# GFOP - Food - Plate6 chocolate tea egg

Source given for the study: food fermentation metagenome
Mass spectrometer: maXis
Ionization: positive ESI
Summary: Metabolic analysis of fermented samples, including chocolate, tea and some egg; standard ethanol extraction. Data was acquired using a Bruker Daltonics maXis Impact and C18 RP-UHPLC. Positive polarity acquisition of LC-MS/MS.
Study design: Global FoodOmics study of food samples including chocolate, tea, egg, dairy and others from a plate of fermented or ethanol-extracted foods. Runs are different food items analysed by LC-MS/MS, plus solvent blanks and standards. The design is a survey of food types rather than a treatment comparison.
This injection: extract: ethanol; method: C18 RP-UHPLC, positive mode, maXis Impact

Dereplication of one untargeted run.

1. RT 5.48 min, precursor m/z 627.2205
++ (10-30%): 173.0578 [C9H10NaO2+], 326.1086
+++ (>30%): 325.1046 [C17H18NaO5+]
Annotation?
The ion is C34H36NaO10+.

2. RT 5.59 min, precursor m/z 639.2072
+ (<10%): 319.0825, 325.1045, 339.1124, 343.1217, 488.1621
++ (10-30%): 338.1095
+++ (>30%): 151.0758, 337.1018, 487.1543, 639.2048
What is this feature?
Unknown.

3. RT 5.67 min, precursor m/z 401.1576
+ (<10%): 105.0694 [C8H9+], 139.0769, 169.0853 [C9H13O3+], 293.2085
++ (10-30%): 133.0661, 165.0916 [C10H13O2+], 191.1049 [C10H16NaO2+], 220.1003
+++ (>30%): 219.0998 [C11H16NaO3+], 401.1571 [precursor]
Best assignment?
Ion C20H26NaO7+, likely [M+Na]+ of C20H26O7; structure open.
